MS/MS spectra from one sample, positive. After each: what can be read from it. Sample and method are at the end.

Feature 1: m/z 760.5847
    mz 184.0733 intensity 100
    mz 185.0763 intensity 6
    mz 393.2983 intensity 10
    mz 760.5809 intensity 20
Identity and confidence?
Fragments are those of a phosphatidylcholine. Mass fits PC 34:1, C42H82NO8P, as [M+H]+. tR 620 s.

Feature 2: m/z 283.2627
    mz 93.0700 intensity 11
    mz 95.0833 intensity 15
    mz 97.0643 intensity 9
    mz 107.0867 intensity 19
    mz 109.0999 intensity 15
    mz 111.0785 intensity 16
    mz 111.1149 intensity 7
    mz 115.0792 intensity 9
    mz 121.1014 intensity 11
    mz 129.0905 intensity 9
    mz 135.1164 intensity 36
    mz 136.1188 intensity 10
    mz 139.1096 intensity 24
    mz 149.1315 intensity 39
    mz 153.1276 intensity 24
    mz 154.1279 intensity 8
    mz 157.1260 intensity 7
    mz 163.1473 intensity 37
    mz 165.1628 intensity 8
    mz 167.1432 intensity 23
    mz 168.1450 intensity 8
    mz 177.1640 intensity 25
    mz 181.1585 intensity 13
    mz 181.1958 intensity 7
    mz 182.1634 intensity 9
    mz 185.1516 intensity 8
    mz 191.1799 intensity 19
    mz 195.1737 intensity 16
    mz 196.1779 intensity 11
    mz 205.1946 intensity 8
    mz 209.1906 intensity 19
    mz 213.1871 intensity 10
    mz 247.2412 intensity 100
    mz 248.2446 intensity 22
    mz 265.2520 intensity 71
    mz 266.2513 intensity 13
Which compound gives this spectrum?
Ion formula C18H35O2+; adduct and structure open. Likely class: Fatty Acyls. Confidence 1.00. tR 616 s.

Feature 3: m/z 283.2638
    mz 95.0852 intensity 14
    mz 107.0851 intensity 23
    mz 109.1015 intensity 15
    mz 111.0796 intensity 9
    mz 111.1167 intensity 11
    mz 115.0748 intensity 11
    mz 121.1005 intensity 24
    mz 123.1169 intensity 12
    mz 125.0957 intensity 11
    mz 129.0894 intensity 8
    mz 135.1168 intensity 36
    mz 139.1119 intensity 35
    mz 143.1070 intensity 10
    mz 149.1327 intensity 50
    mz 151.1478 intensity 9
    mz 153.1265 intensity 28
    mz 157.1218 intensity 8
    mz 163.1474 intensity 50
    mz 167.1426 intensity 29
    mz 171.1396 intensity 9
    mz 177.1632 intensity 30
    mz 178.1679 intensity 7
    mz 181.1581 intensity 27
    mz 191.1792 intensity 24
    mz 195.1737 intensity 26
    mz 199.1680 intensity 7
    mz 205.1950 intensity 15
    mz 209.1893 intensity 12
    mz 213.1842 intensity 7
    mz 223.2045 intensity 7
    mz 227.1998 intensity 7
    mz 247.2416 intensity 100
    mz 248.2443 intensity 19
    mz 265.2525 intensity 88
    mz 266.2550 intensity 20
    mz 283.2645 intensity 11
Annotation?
Ion formula C18H35O2+; adduct and structure open. Confidence 1.00. tR 609 s.

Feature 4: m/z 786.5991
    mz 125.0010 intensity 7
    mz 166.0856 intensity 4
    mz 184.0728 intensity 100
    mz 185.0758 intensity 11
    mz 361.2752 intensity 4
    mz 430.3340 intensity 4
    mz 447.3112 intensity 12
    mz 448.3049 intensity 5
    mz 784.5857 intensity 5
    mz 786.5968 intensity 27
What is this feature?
Assigned ions: 184.0728 C5H15NO4P+, 166.0856 C9H12NO2+. Lipid: PC 36:2 (C44H84NO8P, [M+H]+). tR 606 s.

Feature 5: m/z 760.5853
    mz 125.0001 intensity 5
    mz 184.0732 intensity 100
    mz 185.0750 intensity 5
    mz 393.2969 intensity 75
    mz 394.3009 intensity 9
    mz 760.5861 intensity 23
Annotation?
Assigned ions: 393.2969 C24H41O4+, 184.0732 C5H15NO4P+, 125.0001 C2H6O4P+. Lipid: PC 34:1 (C42H82NO8P, [M+H]+). tR 619 s.

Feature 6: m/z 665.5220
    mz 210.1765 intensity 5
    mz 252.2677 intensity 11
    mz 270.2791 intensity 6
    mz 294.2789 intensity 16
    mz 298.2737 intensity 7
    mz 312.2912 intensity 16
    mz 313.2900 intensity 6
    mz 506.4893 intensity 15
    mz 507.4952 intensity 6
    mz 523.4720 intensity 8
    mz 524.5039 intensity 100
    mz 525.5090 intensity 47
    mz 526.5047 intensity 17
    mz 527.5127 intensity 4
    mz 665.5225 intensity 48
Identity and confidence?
Ion C35H74N2O7P+, likely [M+H]+ of C35H73N2O7P; structure open. Likely class: Organic phosphoric acids and derivatives. Confidence 0.98. tR 628 s.

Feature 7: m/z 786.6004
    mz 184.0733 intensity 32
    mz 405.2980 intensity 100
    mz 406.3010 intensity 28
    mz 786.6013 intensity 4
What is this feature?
Ion formula C44H85NO8P+; adduct and structure open. Likely class: Glycerophospholipids. Confidence 0.98. tR 612 s.

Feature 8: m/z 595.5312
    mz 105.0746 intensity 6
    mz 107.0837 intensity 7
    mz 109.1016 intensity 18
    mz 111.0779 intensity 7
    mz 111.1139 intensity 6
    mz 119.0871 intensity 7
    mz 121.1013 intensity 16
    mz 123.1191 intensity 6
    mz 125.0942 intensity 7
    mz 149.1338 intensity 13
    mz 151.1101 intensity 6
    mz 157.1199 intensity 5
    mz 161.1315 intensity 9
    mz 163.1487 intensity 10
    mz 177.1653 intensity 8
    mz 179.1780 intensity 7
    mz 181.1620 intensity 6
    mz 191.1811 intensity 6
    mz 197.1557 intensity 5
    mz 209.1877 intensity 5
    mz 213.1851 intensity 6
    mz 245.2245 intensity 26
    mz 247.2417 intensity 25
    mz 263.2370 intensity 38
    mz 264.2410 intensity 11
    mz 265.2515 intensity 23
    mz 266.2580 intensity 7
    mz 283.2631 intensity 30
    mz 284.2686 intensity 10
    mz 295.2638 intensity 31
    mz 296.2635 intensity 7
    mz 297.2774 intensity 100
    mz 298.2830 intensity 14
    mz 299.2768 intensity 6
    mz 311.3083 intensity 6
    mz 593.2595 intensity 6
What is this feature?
Ion C37H71O5+, likely [M+H]+ of C37H70O5; structure open. Likely class: Fatty Acyls. Confidence 0.93. tR 611 s.

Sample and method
Sample origin: Homo sapiens
MS platform: maXis
Study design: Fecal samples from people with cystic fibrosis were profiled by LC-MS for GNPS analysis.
Material: feces
Clinical group: cystic fibrosis
Study: CF Fecal study
Repository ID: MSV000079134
